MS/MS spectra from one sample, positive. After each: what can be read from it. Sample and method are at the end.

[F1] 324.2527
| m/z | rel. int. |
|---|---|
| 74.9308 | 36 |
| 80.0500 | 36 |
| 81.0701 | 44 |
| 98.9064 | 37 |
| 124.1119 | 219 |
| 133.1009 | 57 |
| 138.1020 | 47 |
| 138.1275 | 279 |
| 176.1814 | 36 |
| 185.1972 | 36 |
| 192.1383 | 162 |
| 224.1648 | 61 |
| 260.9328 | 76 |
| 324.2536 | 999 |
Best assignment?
Composition C19H34NO3+; not identified further. Estimated probability 0.97. RT 4.2 min.
Fragment ions: 80.0500 = C5H6N+ | 81.0701 = C6H9+ | 124.1119 = C8H14N+ | 133.1009 = C10H13+ | 138.1275 = C9H16N+ | 192.1383 = C12H18NO+ | 224.1648 = C13H22NO2+ | 324.2536 = C19H34NO3+ (precursor)
Candidates for C19H33NO3 [M+H]+, with the chance of each: CCCC1OC(=O)C=C(N2CCCC2C(CC)(CC)OC)C1C (0.09) | CCC(O)C(C)=CCC(C)C=C1CN2CCCC2C(C)(O)C1O (0.08) | CCC(CC)(OC)C1CCCN1C1=CC(=O)OC(C(C)C)C1C (0.07) | none of these (0.76)

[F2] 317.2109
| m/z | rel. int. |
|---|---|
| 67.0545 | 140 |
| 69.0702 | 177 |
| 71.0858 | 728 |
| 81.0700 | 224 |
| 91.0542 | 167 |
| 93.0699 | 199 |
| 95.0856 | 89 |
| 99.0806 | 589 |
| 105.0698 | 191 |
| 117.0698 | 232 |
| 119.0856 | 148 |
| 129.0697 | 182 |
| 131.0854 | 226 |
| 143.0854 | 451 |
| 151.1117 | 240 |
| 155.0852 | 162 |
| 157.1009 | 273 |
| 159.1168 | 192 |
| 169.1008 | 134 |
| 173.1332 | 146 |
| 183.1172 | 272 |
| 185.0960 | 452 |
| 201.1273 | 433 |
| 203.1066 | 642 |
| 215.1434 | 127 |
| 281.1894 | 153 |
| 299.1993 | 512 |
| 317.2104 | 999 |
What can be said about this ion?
Composition C20H29O3+; not identified further. Estimated probability 1.00. RT 4.2 min.
Fragment ions: 67.0545 = C5H7+ | 69.0702 = C5H9+ | 71.0858 = C5H11+ | 81.0700 = C6H9+ | 91.0542 = C7H7+ | 93.0699 = C7H9+ | 95.0856 = C7H11+ | 99.0806 = C6H11O+ | 105.0698 = C8H9+ | 117.0698 = C9H9+ | 119.0856 = C9H11+ | 129.0697 = C10H9+ | 131.0854 = C10H11+ | 143.0854 = C11H11+ | 151.1117 = C10H15O+ | 155.0852 = C12H11+ | 157.1009 = C12H13+ | 159.1168 = C12H15+ | 169.1008 = C13H13+ | 173.1332 = C13H17+ | 183.1172 = C14H15+ | 185.0960 = C13H13O+ | 201.1273 = C14H17O+ | 203.1066 = C13H15O2+ | 215.1434 = C15H19O+ | 281.1894 = C20H25O+ | 299.1993 = C20H27O2+ | 317.2104 = C20H29O3+ (precursor)

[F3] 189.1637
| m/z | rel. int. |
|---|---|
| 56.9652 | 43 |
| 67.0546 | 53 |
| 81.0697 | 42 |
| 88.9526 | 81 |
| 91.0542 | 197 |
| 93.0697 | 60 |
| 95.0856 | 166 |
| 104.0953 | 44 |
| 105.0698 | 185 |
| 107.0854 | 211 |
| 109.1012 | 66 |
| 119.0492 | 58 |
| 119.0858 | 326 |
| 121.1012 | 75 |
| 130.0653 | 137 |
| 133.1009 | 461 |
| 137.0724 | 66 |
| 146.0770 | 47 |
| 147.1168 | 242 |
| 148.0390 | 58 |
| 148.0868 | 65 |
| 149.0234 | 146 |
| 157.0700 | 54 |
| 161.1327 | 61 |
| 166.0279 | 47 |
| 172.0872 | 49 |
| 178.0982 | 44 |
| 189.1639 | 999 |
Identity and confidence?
Composition C14H21+; not identified further. Estimated probability 1.00. RT 4.4 min.
Fragment ions: 67.0546 = C5H7+ | 81.0697 = C6H9+ | 91.0542 = C7H7+ | 93.0697 = C7H9+ | 95.0856 = C7H11+ | 105.0698 = C8H9+ | 107.0854 = C8H11+ | 109.1012 = C8H13+ | 119.0858 = C9H11+ | 121.1012 = C9H13+ | 133.1009 = C10H13+ | 147.1168 = C11H15+ | 161.1327 = C12H17+ | 189.1639 = C14H21+ (precursor)
Candidates for C14H22O [M+H-H2O]+, with the chance of each: C=C(C)C1CCC2(C)CCC(O)C=C2C1 (0.07) | CC1(O)CCC2C=CCC3C(C21)C3(C)C (in silico) (0.03) | CC1=CC2(C=CC(C)O2)C(C(C)C)CC1 (0.03) | none of these (0.87)

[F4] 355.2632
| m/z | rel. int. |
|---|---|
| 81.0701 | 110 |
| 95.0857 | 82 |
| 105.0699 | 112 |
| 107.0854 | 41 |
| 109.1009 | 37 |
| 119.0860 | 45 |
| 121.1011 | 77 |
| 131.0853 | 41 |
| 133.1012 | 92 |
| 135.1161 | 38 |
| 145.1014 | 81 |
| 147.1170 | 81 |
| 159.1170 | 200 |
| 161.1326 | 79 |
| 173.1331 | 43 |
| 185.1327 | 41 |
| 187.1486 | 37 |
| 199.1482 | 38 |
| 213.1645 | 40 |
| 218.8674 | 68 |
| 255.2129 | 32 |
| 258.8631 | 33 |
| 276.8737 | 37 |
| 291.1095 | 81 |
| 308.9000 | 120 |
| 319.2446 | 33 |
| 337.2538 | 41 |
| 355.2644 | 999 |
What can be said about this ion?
Composition C24H35O2+; not identified further. Estimated probability 0.99. RT 4.5 min.
Fragment ions: 81.0701 = C6H9+ | 95.0857 = C7H11+ | 105.0699 = C8H9+ | 107.0854 = C8H11+ | 109.1009 = C8H13+ | 119.0860 = C9H11+ | 121.1011 = C9H13+ | 131.0853 = C10H11+ | 133.1012 = C10H13+ | 135.1161 = C10H15+ | 145.1014 = C11H13+ | 147.1170 = C11H15+ | 159.1170 = C12H15+ | 161.1326 = C12H17+ | 173.1331 = C13H17+ | 185.1327 = C14H17+ | 187.1486 = C14H19+ | 199.1482 = C15H19+ | 213.1645 = C16H21+ | 337.2538 = C24H33O+ | 355.2644 = C24H35O2+ (precursor)

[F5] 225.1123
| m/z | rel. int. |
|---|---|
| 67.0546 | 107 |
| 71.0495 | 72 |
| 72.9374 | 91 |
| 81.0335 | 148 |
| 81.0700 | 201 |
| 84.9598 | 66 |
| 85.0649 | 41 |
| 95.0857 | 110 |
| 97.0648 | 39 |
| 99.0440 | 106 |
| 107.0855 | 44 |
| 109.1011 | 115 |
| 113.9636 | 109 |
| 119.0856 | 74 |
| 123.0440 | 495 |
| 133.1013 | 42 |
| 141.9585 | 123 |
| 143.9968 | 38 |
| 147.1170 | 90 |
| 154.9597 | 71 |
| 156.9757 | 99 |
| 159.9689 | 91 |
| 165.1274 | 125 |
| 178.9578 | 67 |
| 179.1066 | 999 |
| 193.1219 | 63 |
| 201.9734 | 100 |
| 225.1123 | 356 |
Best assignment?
Ion C12H17O4+, likely [M+H]+ of C12H16O4; structure open. Estimated probability 0.99. RT 4.5 min.
Fragment ions: 67.0546 = C5H7+ | 71.0495 = C4H7O+ | 81.0335 = C5H5O+ | 81.0700 = C6H9+ | 85.0649 = C5H9O+ | 95.0857 = C7H11+ | 99.0440 = C5H7O2+ | 107.0855 = C8H11+ | 109.1011 = C8H13+ | 119.0856 = C9H11+ | 123.0440 = C7H7O2+ | 133.1013 = C10H13+ | 147.1170 = C11H15+ | 179.1066 = C11H15O2+ | 225.1123 = C12H17O4+ (precursor)
Candidates for C12H16O4 [M+H]+, with the chance of each: Olivetolcarboxylic acid, CCCCCc1cc(O)cc(O)c1C(=O)O (0.12) | 2-hydroxy-5-butoxyphenylacetic acid, CCCCOc1ccc(O)c(CC(=O)O)c1 (0.09) | none of these (0.79)

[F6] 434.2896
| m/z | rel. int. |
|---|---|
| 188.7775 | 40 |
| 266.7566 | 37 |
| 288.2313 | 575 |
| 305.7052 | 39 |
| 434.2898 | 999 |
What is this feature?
Composition C25H40NO5+; not identified further. Estimated probability 0.92. RT 4.6 min.
Fragment ions: 288.2313 = C19H30NO+ | 434.2898 = C25H40NO5+ (precursor)

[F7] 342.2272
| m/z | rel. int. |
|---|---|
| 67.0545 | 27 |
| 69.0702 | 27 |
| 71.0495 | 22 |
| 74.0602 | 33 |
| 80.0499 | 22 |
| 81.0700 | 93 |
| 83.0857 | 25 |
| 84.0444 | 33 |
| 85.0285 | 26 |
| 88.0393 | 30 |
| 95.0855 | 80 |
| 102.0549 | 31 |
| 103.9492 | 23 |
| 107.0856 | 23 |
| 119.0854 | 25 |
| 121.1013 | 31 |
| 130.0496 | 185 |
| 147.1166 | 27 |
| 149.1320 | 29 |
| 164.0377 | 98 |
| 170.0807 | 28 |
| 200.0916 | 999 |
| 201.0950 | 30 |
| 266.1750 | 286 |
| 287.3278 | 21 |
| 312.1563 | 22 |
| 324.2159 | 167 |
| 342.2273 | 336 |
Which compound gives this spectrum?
Tentative composition C18H32NO5+. Estimated probability 0.88. RT 4.7 min.
Fragment ions: 81.0700 = C6H9+ | 95.0855 = C7H11+ | 130.0496 = C5H8NO3+ | 200.0916 = C9H14NO4+ | 266.1750 = C15H24NO3+ | 324.2159 = C18H30NO4+ | 342.2273 = C18H32NO5+ (precursor)

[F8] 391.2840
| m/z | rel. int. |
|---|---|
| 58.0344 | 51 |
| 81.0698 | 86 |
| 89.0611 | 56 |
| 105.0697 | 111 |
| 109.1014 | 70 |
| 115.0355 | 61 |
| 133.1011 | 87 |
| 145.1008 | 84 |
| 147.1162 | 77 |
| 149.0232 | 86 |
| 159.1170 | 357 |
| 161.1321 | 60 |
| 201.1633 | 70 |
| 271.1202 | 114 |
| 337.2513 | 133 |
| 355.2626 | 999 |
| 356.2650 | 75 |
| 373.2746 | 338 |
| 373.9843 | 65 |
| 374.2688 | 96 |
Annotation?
Composition C24H39O4+; not identified further. Estimated probability 1.00. RT 4.7 min.
Fragment ions: 81.0698 = C6H9+ | 105.0697 = C8H9+ | 109.1014 = C8H13+ | 133.1011 = C10H13+ | 145.1008 = C11H13+ | 147.1162 = C11H15+ | 149.0232 = C8H5O3+ | 159.1170 = C12H15+ | 161.1321 = C12H17+ | 201.1633 = C15H21+ | 337.2513 = C24H33O+ | 355.2626 = C24H35O2+ | 373.2746 = C24H37O3+

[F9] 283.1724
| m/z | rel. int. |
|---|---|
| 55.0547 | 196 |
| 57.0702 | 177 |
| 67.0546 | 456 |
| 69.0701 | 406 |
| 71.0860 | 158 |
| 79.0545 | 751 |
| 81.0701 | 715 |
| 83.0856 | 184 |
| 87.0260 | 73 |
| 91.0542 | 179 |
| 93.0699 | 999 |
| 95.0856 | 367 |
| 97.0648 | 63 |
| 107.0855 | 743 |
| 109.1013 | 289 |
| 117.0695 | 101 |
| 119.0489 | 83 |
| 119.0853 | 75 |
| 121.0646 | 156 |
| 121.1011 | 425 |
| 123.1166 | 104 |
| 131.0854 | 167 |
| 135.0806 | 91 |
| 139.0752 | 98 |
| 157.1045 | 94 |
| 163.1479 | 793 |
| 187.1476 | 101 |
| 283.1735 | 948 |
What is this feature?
Composition C16H27O2S+; not identified further. Another ion of the same compound would help confirm this. Estimated probability 0.91. RT 4.9 min.
Fragment ions: 55.0547 = C4H7+ | 57.0702 = C4H9+ | 67.0546 = C5H7+ | 69.0701 = C5H9+ | 71.0860 = C5H11+ | 79.0545 = C6H7+ | 81.0701 = C6H9+ | 83.0856 = C6H11+ | 87.0260 = C4H7S+ | 91.0542 = C7H7+ | 93.0699 = C7H9+ | 95.0856 = C7H11+ | 97.0648 = C6H9O+ | 107.0855 = C8H11+ | 109.1013 = C8H13+ | 117.0695 = C9H9+ | 119.0489 = C8H7O+ | 119.0853 = C9H11+ | 121.0646 = C8H9O+ | 121.1011 = C9H13+ | 123.1166 = C9H15+ | 131.0854 = C10H11+ | 135.0806 = C9H11O+ | 139.0752 = C8H11O2+ | 157.1045 = C9H17S+ | 163.1479 = C12H19+ | 187.1476 = C14H19+ | 283.1735 = C16H27O2S+ (precursor)

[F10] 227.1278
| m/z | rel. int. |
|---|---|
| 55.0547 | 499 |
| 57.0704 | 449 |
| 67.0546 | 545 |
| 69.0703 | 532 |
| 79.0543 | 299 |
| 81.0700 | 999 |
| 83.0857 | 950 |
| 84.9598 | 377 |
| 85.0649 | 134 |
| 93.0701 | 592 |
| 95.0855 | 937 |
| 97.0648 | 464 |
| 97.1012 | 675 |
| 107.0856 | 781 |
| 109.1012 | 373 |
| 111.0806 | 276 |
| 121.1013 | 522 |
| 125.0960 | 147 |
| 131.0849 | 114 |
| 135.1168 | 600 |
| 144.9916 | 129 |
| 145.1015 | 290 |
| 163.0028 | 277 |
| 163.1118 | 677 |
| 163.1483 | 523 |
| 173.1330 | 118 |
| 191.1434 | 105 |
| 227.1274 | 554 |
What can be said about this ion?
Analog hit: Dodecanedioic acid | O=C(O)CCCCCCCCCCC(=O)O | [M+H-H2O]+ | delta +13.9793 | +O -H2. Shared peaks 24, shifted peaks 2. Ion formula C12H19O4+. Most simply CH2 oxidized to a carbonyl, position undetermined. The link is tentative. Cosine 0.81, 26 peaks. RT 4.9 min.
Fragment ions: 55.0547 = C4H7+ | 57.0704 = C4H9+ | 67.0546 = C5H7+ | 69.0703 = C5H9+ | 79.0543 = C6H7+ | 81.0700 = C6H9+ | 83.0857 = C6H11+ | 85.0649 = C5H9O+ | 93.0701 = C7H9+ | 95.0855 = C7H11+ | 97.0648 = C6H9O+ | 97.1012 = C7H13+ | 107.0856 = C8H11+ | 109.1012 = C8H13+ | 111.0806 = C7H11O+ | 121.1013 = C9H13+ | 125.0960 = C8H13O+ | 131.0849 = C10H11+ | 135.1168 = C10H15+ | 163.1118 = C11H15O+ | 227.1274 = C12H19O4+ (precursor)

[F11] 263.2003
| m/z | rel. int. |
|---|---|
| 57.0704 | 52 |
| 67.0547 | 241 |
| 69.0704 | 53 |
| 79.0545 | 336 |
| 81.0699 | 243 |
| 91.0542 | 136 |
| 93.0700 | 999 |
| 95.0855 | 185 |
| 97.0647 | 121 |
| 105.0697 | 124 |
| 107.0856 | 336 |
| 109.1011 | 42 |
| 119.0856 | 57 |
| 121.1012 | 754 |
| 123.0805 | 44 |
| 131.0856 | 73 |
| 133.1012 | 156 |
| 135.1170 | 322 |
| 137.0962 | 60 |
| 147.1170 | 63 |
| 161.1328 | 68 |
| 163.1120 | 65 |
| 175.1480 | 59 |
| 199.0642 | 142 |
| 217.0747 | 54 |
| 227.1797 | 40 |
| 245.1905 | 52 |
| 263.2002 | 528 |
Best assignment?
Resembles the [M+H-H2O]+ spectrum of FA 18:3;O (m/z 277.2162); the precursor differs by -CH2. 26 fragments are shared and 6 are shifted. That gives C17H27O2+. The formula is firmer than the structure. RT 4.9 min.
Fragment ions: 57.0704 = C4H9+ | 67.0547 = C5H7+ | 69.0704 = C5H9+ | 79.0545 = C6H7+ | 81.0699 = C6H9+ | 91.0542 = C7H7+ | 93.0700 = C7H9+ | 95.0855 = C7H11+ | 97.0647 = C6H9O+ | 105.0697 = C8H9+ | 107.0856 = C8H11+ | 109.1011 = C8H13+ | 119.0856 = C9H11+ | 121.1012 = C9H13+ | 123.0805 = C8H11O+ | 131.0856 = C10H11+ | 133.1012 = C10H13+ | 135.1170 = C10H15+ | 137.0962 = C9H13O+ | 147.1170 = C11H15+ | 161.1328 = C12H17+ | 163.1120 = C11H15O+ | 175.1480 = C13H19+ | 227.1797 = C17H23+ | 245.1905 = C17H25O+ | 263.2002 = C17H27O2+ (precursor)

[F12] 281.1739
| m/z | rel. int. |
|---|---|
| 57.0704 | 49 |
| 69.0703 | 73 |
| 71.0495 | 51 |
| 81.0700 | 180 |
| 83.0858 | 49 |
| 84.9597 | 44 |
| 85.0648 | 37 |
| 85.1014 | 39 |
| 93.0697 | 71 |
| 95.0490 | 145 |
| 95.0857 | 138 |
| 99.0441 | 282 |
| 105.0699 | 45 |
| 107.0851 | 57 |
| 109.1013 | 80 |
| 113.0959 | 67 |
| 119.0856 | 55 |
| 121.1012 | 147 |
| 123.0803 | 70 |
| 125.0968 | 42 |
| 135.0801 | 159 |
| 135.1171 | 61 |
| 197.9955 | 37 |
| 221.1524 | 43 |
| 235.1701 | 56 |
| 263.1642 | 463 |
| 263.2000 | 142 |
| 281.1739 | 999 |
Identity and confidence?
Composition C16H25O4+; not identified further. Estimated probability 0.97. RT 5.0 min.
Fragment ions: 57.0704 = C4H9+ | 69.0703 = C5H9+ | 71.0495 = C4H7O+ | 81.0700 = C6H9+ | 83.0858 = C6H11+ | 85.0648 = C5H9O+ | 85.1014 = C6H13+ | 93.0697 = C7H9+ | 95.0490 = C6H7O+ | 95.0857 = C7H11+ | 99.0441 = C5H7O2+ | 105.0699 = C8H9+ | 107.0851 = C8H11+ | 109.1013 = C8H13+ | 113.0959 = C7H13O+ | 119.0856 = C9H11+ | 121.1012 = C9H13+ | 123.0803 = C8H11O+ | 125.0968 = C8H13O+ | 135.0801 = C9H11O+ | 135.1171 = C10H15+ | 235.1701 = C15H23O2+ | 263.1642 = C16H23O3+ | 281.1739 = C16H25O4+ (precursor)

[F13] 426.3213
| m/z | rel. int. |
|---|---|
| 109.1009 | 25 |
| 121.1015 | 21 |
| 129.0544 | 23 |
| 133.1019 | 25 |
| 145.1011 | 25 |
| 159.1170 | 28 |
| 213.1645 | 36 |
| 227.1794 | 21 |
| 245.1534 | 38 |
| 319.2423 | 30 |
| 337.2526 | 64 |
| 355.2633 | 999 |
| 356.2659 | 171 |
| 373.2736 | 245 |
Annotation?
Putatively cholic acid (C24H40O5, [M+NH4]+): CC(CCC(=O)O)C1CCC2C3C(O)CC4CC(O)CCC4(C)C3CC(O)C12C. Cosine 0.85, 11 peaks. RT 5.0 min.
Fragment ions: 121.1015 = C9H13+ | 133.1019 = C10H13+ | 145.1011 = C11H13+ | 159.1170 = C12H15+ | 213.1645 = C16H21+ | 227.1794 = C17H23+ | 337.2526 = C24H33O+ | 355.2633 = C24H35O2+ | 373.2736 = C24H37O3+

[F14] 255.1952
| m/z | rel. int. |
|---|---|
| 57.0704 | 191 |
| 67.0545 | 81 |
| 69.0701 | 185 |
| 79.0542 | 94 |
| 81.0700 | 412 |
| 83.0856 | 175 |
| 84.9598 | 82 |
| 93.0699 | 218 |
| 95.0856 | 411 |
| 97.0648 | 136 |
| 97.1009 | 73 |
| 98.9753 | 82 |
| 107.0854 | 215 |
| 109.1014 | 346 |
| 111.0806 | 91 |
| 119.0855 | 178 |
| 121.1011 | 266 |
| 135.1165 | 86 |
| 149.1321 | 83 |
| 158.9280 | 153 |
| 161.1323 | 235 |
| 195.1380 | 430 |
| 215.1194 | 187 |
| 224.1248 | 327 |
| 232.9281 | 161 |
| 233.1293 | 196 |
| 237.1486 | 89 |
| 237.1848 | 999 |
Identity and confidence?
Composition C15H27O3+; not identified further. Estimated probability 1.00. RT 5.0 min.
Fragment ions: 57.0704 = C4H9+ | 67.0545 = C5H7+ | 69.0701 = C5H9+ | 79.0542 = C6H7+ | 81.0700 = C6H9+ | 83.0856 = C6H11+ | 93.0699 = C7H9+ | 95.0856 = C7H11+ | 97.0648 = C6H9O+ | 97.1009 = C7H13+ | 107.0854 = C8H11+ | 109.1014 = C8H13+ | 111.0806 = C7H11O+ | 119.0855 = C9H11+ | 121.1011 = C9H13+ | 135.1165 = C10H15+ | 149.1321 = C11H17+ | 161.1323 = C12H17+ | 195.1380 = C12H19O2+ | 237.1848 = C15H25O2+

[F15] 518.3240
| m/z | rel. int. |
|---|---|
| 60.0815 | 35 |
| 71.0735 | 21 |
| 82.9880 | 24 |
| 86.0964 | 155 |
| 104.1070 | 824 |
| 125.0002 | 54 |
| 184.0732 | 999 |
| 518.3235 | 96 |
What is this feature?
Level 3: LPC 18:3 | C26H48NO7P | [M+H]+. RT 5.0 min.
Fragment ions: 86.0964 = C5H12N+ | 104.1070 = C5H14NO+ | 125.0002 = C2H6O4P+ | 184.0732 = C5H15NO4P+ | 518.3235 = C26H49NO7P+ (precursor)

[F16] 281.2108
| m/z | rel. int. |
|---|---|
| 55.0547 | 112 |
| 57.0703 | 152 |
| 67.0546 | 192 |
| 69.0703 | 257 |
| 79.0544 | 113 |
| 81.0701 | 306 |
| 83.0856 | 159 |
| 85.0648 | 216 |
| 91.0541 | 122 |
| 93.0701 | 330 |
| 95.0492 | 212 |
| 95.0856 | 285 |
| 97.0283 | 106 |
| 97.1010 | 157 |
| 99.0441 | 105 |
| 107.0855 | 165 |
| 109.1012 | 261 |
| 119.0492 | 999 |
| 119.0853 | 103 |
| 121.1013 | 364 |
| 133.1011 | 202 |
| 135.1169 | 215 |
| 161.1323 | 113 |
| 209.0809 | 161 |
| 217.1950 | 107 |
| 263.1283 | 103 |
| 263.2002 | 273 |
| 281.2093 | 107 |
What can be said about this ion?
Composition C17H29O3+; not identified further. Estimated probability 0.96. RT 5.1 min.
Fragment ions: 55.0547 = C4H7+ | 57.0703 = C4H9+ | 67.0546 = C5H7+ | 69.0703 = C5H9+ | 79.0544 = C6H7+ | 81.0701 = C6H9+ | 83.0856 = C6H11+ | 85.0648 = C5H9O+ | 91.0541 = C7H7+ | 93.0701 = C7H9+ | 95.0492 = C6H7O+ | 95.0856 = C7H11+ | 97.0283 = C5H5O2+ | 97.1010 = C7H13+ | 99.0441 = C5H7O2+ | 107.0855 = C8H11+ | 109.1012 = C8H13+ | 119.0492 = C8H7O+ | 119.0853 = C9H11+ | 121.1013 = C9H13+ | 133.1011 = C10H13+ | 135.1169 = C10H15+ | 161.1323 = C12H17+ | 217.1950 = C16H25+ | 263.2002 = C17H27O2+ | 281.2093 = C17H29O3+ (precursor)

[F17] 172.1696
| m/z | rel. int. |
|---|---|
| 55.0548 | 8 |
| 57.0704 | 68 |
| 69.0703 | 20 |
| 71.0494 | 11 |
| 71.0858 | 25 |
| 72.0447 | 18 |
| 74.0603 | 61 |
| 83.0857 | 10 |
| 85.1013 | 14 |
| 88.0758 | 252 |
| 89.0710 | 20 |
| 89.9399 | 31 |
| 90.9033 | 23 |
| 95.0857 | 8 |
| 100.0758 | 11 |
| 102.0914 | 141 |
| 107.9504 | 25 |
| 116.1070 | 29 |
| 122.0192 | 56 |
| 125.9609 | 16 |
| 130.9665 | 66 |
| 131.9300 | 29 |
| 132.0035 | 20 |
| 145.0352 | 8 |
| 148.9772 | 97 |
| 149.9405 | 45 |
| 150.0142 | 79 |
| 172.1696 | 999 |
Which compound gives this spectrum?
Ion C10H22NO+, likely [M+H]+ of C10H21NO; structure open. Estimated probability 0.99. RT 5.1 min.
Fragment ions: 57.0704 = C4H9+ | 69.0703 = C5H9+ | 71.0494 = C4H7O+ | 71.0858 = C5H11+ | 72.0447 = C3H6NO+ | 74.0603 = C3H8NO+ | 83.0857 = C6H11+ | 85.1013 = C6H13+ | 88.0758 = C4H10NO+ | 100.0758 = C5H10NO+ | 102.0914 = C5H12NO+ | 116.1070 = C6H14NO+ | 172.1696 = C10H22NO+ (precursor)
Candidates for C10H21NO [M+H]+, with the chance of each: Decanamide, CCCCCCCCCC(N)=O (0.48) | none of these (0.52)

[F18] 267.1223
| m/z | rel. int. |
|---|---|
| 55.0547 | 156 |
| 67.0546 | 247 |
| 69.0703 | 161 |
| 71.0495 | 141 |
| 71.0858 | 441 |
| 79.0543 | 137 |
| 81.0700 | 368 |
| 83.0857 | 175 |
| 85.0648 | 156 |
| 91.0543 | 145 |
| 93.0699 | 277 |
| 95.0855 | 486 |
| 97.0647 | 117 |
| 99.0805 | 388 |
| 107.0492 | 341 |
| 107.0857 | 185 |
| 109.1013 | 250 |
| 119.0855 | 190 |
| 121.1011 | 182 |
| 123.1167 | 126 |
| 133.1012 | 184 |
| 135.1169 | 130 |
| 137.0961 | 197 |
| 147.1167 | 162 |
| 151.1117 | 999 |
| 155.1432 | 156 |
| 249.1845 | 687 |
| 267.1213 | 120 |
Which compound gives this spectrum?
Composition C14H19O5+; not identified further. Estimated probability 0.99. RT 5.3 min.
Fragment ions: 55.0547 = C4H7+ | 67.0546 = C5H7+ | 69.0703 = C5H9+ | 71.0495 = C4H7O+ | 71.0858 = C5H11+ | 79.0543 = C6H7+ | 81.0700 = C6H9+ | 83.0857 = C6H11+ | 85.0648 = C5H9O+ | 91.0543 = C7H7+ | 93.0699 = C7H9+ | 95.0855 = C7H11+ | 97.0647 = C6H9O+ | 99.0805 = C6H11O+ | 107.0492 = C7H7O+ | 107.0857 = C8H11+ | 109.1013 = C8H13+ | 119.0855 = C9H11+ | 121.1011 = C9H13+ | 123.1167 = C9H15+ | 133.1012 = C10H13+ | 135.1169 = C10H15+ | 137.0961 = C9H13O+ | 147.1167 = C11H15+ | 151.1117 = C10H15O+ | 267.1213 = C14H19O5+ (precursor)

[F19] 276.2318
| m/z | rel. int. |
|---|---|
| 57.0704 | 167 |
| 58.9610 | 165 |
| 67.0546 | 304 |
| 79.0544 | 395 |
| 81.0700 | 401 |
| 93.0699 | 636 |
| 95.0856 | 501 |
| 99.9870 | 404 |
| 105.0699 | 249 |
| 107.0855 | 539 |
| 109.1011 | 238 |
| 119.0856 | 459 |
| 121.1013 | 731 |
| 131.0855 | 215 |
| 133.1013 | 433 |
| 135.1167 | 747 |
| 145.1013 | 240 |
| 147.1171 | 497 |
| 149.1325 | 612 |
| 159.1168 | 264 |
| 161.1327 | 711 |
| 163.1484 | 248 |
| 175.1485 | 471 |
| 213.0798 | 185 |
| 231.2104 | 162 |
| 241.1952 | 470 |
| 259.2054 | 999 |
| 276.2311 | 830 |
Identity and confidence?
Composition C18H30NO+; not identified further. Estimated probability 0.98. RT 5.5 min.
Fragment ions: 57.0704 = C4H9+ | 67.0546 = C5H7+ | 79.0544 = C6H7+ | 81.0700 = C6H9+ | 93.0699 = C7H9+ | 95.0856 = C7H11+ | 105.0699 = C8H9+ | 107.0855 = C8H11+ | 109.1011 = C8H13+ | 119.0856 = C9H11+ | 121.1013 = C9H13+ | 131.0855 = C10H11+ | 133.1013 = C10H13+ | 135.1167 = C10H15+ | 145.1013 = C11H13+ | 147.1171 = C11H15+ | 149.1325 = C11H17+ | 159.1168 = C12H15+ | 161.1327 = C12H17+ | 163.1484 = C12H19+ | 175.1485 = C13H19+ | 231.2104 = C17H27+ | 241.1952 = C18H25+ | 259.2054 = C18H27O+ | 276.2311 = C18H30NO+ (precursor)

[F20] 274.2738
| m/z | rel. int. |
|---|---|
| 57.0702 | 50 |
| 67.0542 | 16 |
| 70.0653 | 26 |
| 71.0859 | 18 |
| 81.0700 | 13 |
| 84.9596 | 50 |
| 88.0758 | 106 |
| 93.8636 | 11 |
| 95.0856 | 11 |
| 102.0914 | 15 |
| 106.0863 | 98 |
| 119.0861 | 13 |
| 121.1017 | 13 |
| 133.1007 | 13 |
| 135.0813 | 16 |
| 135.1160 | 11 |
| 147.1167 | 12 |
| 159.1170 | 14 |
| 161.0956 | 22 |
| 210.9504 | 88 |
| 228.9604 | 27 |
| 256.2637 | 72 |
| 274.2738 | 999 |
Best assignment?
Composition C16H36NO2+; not identified further. Estimated probability 1.00. RT 5.5 min.
Fragment ions: 57.0702 = C4H9+ | 67.0542 = C5H7+ | 71.0859 = C5H11+ | 81.0700 = C6H9+ | 95.0856 = C7H11+ | 121.1017 = C9H13+ | 135.1160 = C10H15+ | 256.2637 = C16H34NO+ | 274.2738 = C16H36NO2+ (precursor)

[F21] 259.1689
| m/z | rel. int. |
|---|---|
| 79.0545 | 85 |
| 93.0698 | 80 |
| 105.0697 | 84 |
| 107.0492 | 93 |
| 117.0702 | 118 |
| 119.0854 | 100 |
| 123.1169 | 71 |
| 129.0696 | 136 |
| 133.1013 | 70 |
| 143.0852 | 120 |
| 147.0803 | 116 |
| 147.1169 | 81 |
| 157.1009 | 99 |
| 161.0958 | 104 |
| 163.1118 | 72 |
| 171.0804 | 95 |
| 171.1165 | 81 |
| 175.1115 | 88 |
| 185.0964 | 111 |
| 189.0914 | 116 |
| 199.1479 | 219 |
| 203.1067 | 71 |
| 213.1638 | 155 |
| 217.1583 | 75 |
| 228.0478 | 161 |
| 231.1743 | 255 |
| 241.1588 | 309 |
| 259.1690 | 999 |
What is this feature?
Composition C17H23O2+; not identified further. Estimated probability 1.00. RT 5.6 min.
Fragment ions: 79.0545 = C6H7+ | 93.0698 = C7H9+ | 105.0697 = C8H9+ | 107.0492 = C7H7O+ | 117.0702 = C9H9+ | 119.0854 = C9H11+ | 123.1169 = C9H15+ | 129.0696 = C10H9+ | 133.1013 = C10H13+ | 143.0852 = C11H11+ | 147.0803 = C10H11O+ | 147.1169 = C11H15+ | 157.1009 = C12H13+ | 161.0958 = C11H13O+ | 163.1118 = C11H15O+ | 171.0804 = C12H11O+ | 171.1165 = C13H15+ | 175.1115 = C12H15O+ | 185.0964 = C13H13O+ | 189.0914 = C12H13O2+ | 199.1479 = C15H19+ | 203.1067 = C13H15O2+ | 213.1638 = C16H21+ | 217.1583 = C15H21O+ | 231.1743 = C16H23O+ | 241.1588 = C17H21O+ | 259.1690 = C17H23O2+ (precursor)

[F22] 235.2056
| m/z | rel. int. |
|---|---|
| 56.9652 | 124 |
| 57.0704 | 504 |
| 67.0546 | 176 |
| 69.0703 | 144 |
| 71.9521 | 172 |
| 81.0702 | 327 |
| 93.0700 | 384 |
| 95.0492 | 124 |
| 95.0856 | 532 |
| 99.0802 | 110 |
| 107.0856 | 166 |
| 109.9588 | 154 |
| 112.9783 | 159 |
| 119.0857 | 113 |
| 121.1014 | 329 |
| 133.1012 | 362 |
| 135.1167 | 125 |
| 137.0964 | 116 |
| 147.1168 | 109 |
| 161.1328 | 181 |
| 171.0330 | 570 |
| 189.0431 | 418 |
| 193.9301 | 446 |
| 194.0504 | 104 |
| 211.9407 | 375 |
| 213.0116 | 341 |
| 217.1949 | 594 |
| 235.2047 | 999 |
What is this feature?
Composition C16H27O+; not identified further. Estimated probability 0.99. RT 5.7 min.
Fragment ions: 57.0704 = C4H9+ | 67.0546 = C5H7+ | 69.0703 = C5H9+ | 81.0702 = C6H9+ | 93.0700 = C7H9+ | 95.0492 = C6H7O+ | 95.0856 = C7H11+ | 99.0802 = C6H11O+ | 107.0856 = C8H11+ | 119.0857 = C9H11+ | 121.1014 = C9H13+ | 133.1012 = C10H13+ | 135.1167 = C10H15+ | 137.0964 = C9H13O+ | 147.1168 = C11H15+ | 161.1328 = C12H17+ | 217.1949 = C16H25+ | 235.2047 = C16H27O+ (precursor)

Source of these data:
Source: Mus musculus
Acquired on: Q Exactive
This injection: method: C18 reverse phase, positive mode, Q Exactive; strain: C57BL/6N; material: serum; extract: methanol-water (4:1); treatment: sleep deprivation
Study: ONR Primary - plasma
Tags: sleep, GNPS, plasma, metabolomics
Accession: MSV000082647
